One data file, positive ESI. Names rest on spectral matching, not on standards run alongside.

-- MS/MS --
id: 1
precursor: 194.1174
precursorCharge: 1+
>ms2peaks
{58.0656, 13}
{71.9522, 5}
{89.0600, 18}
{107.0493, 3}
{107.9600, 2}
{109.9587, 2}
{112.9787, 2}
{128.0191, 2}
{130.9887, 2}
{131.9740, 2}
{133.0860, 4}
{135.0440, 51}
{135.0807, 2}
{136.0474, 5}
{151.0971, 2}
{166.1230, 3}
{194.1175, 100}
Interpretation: The ion is C11H16NO2+. Observed at 9.3 min.
Candidates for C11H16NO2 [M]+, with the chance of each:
  (4-carboxyphenyl)methyl-trimethylazanium, C[N+](C)(C)Cc1ccc(C(=O)O)cc1: 0.15
  other: 0.85
Assigned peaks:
  58.0656 C3H8N+
  107.0493 C7H7O+ loss of C4H9NO
  135.0440 C8H7O2+ loss of C3H9N
  166.1230 C10H16NO+ loss of CO
  194.1175 C11H16NO2+ precursor

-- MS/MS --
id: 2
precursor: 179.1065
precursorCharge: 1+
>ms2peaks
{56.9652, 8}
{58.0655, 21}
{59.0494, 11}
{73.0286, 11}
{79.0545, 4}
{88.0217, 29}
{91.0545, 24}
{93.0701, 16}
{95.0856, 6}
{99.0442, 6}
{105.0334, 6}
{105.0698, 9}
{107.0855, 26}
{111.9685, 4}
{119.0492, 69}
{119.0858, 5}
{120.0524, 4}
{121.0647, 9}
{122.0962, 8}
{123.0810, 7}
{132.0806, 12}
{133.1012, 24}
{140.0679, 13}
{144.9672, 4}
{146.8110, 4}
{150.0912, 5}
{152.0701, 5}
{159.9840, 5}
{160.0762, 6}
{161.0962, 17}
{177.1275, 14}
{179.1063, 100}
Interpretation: C11H15O2+; most likely C11H14O2 as [M+H]+. No structure assigned. Observed at 9.3 min.
Assigned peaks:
  59.0494 C3H7O+
  73.0286 C3H5O2+
  79.0545 C6H7+
  91.0545 C7H7+ loss of C4H8O2
  93.0701 C7H9+ loss of C4H6O2
  95.0856 C7H11+ loss of C4H4O2
  99.0442 C5H7O2+ loss of C6H8
  105.0334 C7H5O+ loss of C4H10O
  105.0698 C8H9+ loss of C3H6O2
  107.0855 C8H11+ loss of C3H4O2
  119.0492 C8H7O+ loss of C3H8O
  119.0858 C9H11+ loss of C2H4O2
  121.0647 C8H9O+ loss of C3H6O
  123.0810 C8H11O+ loss of C3H4O
  133.1012 C10H13+ loss of CH2O2
  161.0962 C11H13O+ loss of H2O
  179.1063 C11H15O2+ precursor

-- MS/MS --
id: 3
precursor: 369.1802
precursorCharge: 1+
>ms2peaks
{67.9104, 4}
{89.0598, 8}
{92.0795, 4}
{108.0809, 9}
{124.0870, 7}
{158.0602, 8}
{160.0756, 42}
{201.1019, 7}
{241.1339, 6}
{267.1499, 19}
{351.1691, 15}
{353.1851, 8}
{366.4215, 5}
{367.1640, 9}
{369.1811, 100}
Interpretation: C21H25N2O4+; most likely C21H24N2O4 as [M+H]+. No structure assigned. Observed at 9.3 min.
Candidates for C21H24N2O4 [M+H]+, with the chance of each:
  18,19-dehydrocorynoxinic acid B, C=CC1CN2CCC3(C(=O)Nc4ccccc43)C2CC1C(=COC)C(=O)O: 0.43
  Mitraphylline, COC(=O)C1=COC(C)C2CN3CCC4(C(=O)Nc5ccccc54)C3CC12: 0.11
  CC=C1CN2CCC3(O)C(=Nc4ccccc43)C2CC1C(=CO)C(=O)OC: 0.07
  C=CC1CN2CCC3(C(O)=Nc4ccccc43)C2CC1C(=CO)C(=O)OC (in silico): 0.04
  other: 0.35
Assigned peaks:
  108.0809 C7H10N+
  158.0602 C10H8NO+
  160.0756 C10H10NO+
  201.1019 C12H13N2O+
  241.1339 C15H17N2O+
  267.1499 C17H19N2O+
  351.1691 C21H23N2O3+ loss of H2O
  369.1811 C21H25N2O4+ precursor

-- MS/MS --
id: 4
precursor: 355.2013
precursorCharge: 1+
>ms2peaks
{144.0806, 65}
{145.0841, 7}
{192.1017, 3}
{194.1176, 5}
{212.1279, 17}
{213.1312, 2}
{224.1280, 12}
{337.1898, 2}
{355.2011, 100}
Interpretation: The ion is C21H27N2O3+. Observed at 9.5 min.
Assigned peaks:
  144.0806 C10H10N+
  192.1017 C11H14NO2+
  194.1176 C11H16NO2+
  212.1279 C11H18NO3+
  224.1280 C12H18NO3+
  355.2011 C21H27N2O3+ precursor

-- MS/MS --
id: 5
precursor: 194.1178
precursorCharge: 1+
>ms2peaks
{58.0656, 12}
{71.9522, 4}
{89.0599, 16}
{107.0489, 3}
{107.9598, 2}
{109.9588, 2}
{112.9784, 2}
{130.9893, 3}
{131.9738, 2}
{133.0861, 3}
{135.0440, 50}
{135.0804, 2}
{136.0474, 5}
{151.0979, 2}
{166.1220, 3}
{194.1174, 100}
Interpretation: The ion is C11H16NO2+. Observed at 9.3 min.
Candidates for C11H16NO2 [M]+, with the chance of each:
  (4-carboxyphenyl)methyl-trimethylazanium, C[N+](C)(C)Cc1ccc(C(=O)O)cc1: 0.15
  other: 0.85
Assigned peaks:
  58.0656 C3H8N+
  107.0489 C7H7O+ loss of C4H9NO
  135.0440 C8H7O2+ loss of C3H9N
  135.0804 C9H11O+ loss of C2H5NO
  166.1220 C10H16NO+ loss of CO
  194.1174 C11H16NO2+ precursor

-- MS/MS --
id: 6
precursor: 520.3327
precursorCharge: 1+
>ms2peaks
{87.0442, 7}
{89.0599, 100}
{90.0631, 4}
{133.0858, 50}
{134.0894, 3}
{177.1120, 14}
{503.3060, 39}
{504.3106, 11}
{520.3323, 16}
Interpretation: [M+NH4]+ of undecaethylene glycol (C22H46O12); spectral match. OCCOCCOCCOCCOCCOCCOCCOCCOCCOCCOCCO. Belongs to Organic oxygen compounds / Organooxygen compounds. Observed at 9.4 min.
Assigned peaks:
  87.0442 C4H7O2+
  89.0599 C4H9O2+ (piece *CCOCCO)
  133.0858 C6H13O3+ (piece *CCOCCOCCO)
  177.1120 C8H17O4+ (piece *CCOCCOCCOCCO)
  503.3060 C22H47O12+ loss of NH3
  520.3323 C22H50NO12+ precursor

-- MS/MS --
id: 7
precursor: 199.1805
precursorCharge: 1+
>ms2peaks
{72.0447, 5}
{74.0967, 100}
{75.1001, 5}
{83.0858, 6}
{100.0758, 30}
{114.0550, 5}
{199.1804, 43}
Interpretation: C11H23N2O+; most likely C11H22N2O as [M+H]+. No structure assigned. Likely class: Organic carbonic acids and derivatives. Observed at 9.5 min.
Candidates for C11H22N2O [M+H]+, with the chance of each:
  3-cyclohexyl-1,1-diethylurea, CCN(CC)C(=O)NC1CCCCC1: 0.20
  other: 0.80
Assigned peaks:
  72.0447 C3H6NO+
  74.0967 C4H12N+
  83.0858 C6H11+
  100.0758 C5H10NO+ loss of C6H13N
  199.1804 C11H23N2O+ precursor

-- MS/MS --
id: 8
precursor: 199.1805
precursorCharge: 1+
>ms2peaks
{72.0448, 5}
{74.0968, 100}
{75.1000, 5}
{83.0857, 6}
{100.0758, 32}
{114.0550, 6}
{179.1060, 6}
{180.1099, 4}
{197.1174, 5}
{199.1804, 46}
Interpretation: C11H23N2O+; most likely C11H22N2O as [M+H]+. No structure assigned. Likely class: Organic carbonic acids and derivatives. Observed at 9.4 min.
Candidates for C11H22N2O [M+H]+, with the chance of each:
  3-cyclohexyl-1,1-diethylurea, CCN(CC)C(=O)NC1CCCCC1: 0.20
  other: 0.80
Assigned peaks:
  72.0448 C3H6NO+
  74.0968 C4H12N+
  83.0857 C6H11+
  100.0758 C5H10NO+ loss of C6H13N
  199.1804 C11H23N2O+ precursor

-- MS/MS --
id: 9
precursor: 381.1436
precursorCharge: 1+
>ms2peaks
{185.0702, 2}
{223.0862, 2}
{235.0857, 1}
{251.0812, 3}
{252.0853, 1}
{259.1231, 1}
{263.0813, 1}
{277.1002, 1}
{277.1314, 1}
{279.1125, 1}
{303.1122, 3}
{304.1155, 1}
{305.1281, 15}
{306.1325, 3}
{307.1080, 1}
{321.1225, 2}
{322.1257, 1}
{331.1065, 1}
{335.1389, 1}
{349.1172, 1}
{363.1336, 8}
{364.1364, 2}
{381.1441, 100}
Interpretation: The ion is C21H21N2O5+. Observed at 9.5 min.
Assigned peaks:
  185.0702 C11H9N2O+
  223.0862 C14H11N2O+
  235.0857 C15H11N2O+
  251.0812 C15H11N2O2+
  259.1231 C18H15N2+
  263.0813 C16H11N2O2+
  279.1125 C17H15N2O2+
  303.1122 C19H15N2O2+ loss of C2H6O3
  305.1281 C19H17N2O2+ loss of C2H4O3
  307.1080 C18H15N2O3+ loss of C3H6O2
  321.1225 C19H17N2O3+ loss of C2H4O2
  331.1065 C20H15N2O3+ loss of CH6O2
  335.1389 C20H19N2O3+ loss of CH2O2
  349.1172 C20H17N2O4+ loss of CH4O
  363.1336 C21H19N2O4+ loss of H2O
  381.1441 C21H21N2O5+ precursor

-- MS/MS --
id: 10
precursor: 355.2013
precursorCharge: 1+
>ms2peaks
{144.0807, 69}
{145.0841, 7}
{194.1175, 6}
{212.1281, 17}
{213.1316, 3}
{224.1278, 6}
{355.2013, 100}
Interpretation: The ion is C21H27N2O3+. Observed at 9.4 min.
Assigned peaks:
  144.0807 C10H10N+
  194.1175 C11H16NO2+
  212.1281 C11H18NO3+
  224.1278 C12H18NO3+
  355.2013 C21H27N2O3+ precursor

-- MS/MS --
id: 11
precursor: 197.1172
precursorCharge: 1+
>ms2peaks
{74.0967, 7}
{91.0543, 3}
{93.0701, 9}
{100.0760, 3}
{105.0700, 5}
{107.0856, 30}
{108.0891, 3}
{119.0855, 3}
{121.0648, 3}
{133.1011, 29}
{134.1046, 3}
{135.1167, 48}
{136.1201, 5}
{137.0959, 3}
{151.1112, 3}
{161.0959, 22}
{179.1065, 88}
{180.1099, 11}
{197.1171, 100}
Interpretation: C11H16O3, seen as [M+H]+. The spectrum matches Loliolide, CC12CC(O)CC(C)(C)C1=CC(=O)O2 (MSI level 2). Belongs to Organoheterocyclic compounds / Benzofurans. Observed at 9.2 min.
Assigned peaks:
  91.0543 C7H7+
  93.0701 C7H9+
  105.0700 C8H9+ loss of C3H8O3
  107.0856 C8H11+ loss of C3H6O3
  119.0855 C9H11+ loss of C2H6O3
  121.0648 C8H9O+ loss of C3H8O2
  133.1011 C10H13+ loss of CH2O2 + H2O
  135.1167 C10H15+ loss of CH2O3
  137.0959 C9H13O+ loss of C2H4O2
  151.1112 C10H15O+ loss of CH2O2
  161.0959 C11H13O+ loss of 2 H2O
  179.1065 C11H15O2+ loss of H2O
  197.1171 C11H17O3+ precursor

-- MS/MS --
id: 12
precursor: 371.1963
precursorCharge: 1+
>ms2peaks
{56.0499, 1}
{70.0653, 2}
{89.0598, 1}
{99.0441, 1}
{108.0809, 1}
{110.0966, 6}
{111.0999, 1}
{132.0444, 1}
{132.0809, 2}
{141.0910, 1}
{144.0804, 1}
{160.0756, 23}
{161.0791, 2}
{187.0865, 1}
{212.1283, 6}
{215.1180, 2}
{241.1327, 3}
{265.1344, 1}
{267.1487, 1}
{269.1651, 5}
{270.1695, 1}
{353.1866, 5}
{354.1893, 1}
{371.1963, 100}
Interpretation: C21H27N2O4+; most likely C21H26N2O4 as [M+H]+. No structure assigned. Observed at 9.5 min.
Assigned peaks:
  70.0653 C4H8N+
  108.0809 C7H10N+
  110.0966 C7H12N+
  132.0809 C9H10N+
  141.0910 C8H13O2+
  144.0804 C10H10N+
  160.0756 C10H10NO+
  212.1283 C11H18NO3+
  215.1180 C13H15N2O+
  241.1327 C15H17N2O+
  267.1487 C17H19N2O+
  269.1651 C17H21N2O+
  353.1866 C21H25N2O3+ loss of H2O
  371.1963 C21H27N2O4+ precursor

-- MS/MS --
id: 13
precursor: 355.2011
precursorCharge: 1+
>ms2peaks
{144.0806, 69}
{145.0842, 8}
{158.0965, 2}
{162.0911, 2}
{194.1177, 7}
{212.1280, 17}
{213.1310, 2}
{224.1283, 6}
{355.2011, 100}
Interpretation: The ion is C21H27N2O3+. Observed at 9.3 min.
Assigned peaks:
  144.0806 C10H10N+
  194.1177 C11H16NO2+
  212.1280 C11H18NO3+
  224.1283 C12H18NO3+
  355.2011 C21H27N2O3+ precursor

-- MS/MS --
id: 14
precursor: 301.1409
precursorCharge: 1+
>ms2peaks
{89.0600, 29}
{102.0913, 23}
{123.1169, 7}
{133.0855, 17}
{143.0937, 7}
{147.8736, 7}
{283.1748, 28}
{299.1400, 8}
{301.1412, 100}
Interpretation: The ion is C13H21N2O6+. Possibly formed in the source. Observed at 9.4 min.
Assigned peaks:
  89.0600 C4H9O2+
  102.0913 C5H12NO+
  123.1169 C9H15+
  133.0855 C6H13O3+
  301.1412 C13H21N2O6+ precursor

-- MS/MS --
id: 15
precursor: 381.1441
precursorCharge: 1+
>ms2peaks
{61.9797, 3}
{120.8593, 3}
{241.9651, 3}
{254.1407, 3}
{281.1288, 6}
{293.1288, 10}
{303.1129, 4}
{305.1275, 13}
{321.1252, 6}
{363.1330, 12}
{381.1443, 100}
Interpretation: Best ion formula, uncertain: C21H21N2O5+. Observed at 9.4 min.
Assigned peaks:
  254.1407 C16H18N2O+•
  281.1288 C17H17N2O2+
  293.1288 C18H17N2O2+ loss of C3H4O3
  303.1129 C19H15N2O2+ loss of C2H6O3
  305.1275 C19H17N2O2+ loss of C2H4O3
  321.1252 C19H17N2O3+ loss of C2H4O2
  363.1330 C21H19N2O4+ loss of H2O
  381.1443 C21H21N2O5+ precursor

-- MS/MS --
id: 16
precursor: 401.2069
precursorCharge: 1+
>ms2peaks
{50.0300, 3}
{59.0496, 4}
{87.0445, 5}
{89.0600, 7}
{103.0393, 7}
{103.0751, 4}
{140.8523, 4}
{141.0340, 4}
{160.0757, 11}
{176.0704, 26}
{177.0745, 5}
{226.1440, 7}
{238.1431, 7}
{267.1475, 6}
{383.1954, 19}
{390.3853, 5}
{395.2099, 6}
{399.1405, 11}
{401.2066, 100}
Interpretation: C22H29N2O5+; most likely C22H28N2O5 as [M+H]+. No structure assigned. Likely class: Corynanthean-type alkaloids. Observed at 9.4 min.
Candidates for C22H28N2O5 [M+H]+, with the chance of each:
  CCC1CN2CCC3(O)C(=Nc4cccc(O)c43)C2CC1C(=COC)C(=O)OC (in silico): 0.20
  CCC1CN2CCC3(O)C(=Nc4cccc(O)c43)C2CC1C(=CCO)C(=O)OC: 0.04
  other: 0.76
Assigned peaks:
  59.0496 C3H7O+
  87.0445 C4H7O2+
  103.0393 C4H7O3+
  103.0751 C5H11O2+
  160.0757 C10H10NO+
  176.0704 C10H10NO2+
  226.1440 C12H20NO3+
  238.1431 C13H20NO3+
  267.1475 C14H21NO4+•
  383.1954 C22H27N2O4+ loss of H2O
  401.2066 C22H29N2O5+ precursor

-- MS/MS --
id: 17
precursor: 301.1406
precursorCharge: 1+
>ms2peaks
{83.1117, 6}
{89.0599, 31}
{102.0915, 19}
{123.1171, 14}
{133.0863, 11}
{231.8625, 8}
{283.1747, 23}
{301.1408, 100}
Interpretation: The ion is C13H21N2O6+. Possibly formed in the source. Observed at 9.3 min.
Assigned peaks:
  89.0599 C4H9O2+
  102.0915 C5H12NO+
  123.1171 C9H15+
  133.0863 C6H13O3+
  301.1408 C13H21N2O6+ precursor

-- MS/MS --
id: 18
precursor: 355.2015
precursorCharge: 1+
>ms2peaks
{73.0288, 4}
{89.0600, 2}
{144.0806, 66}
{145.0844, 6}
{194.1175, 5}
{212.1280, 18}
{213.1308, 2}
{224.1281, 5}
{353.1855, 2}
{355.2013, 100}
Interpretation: The ion is C21H27N2O3+. Observed at 9.4 min.
Assigned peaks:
  73.0288 C3H5O2+
  144.0806 C10H10N+
  194.1175 C11H16NO2+
  212.1280 C11H18NO3+
  224.1281 C12H18NO3+
  355.2013 C21H27N2O3+ precursor

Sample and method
Organism or sample type: Mitragyna speciosa
MS platform: Q Exactive Plus
Strain: red vein
Method: positive mode, Q Exactive Plus
Material: leaf
Data set: Mitragyna speciosa alkaloid fraction from MeOH crude extract
Accession: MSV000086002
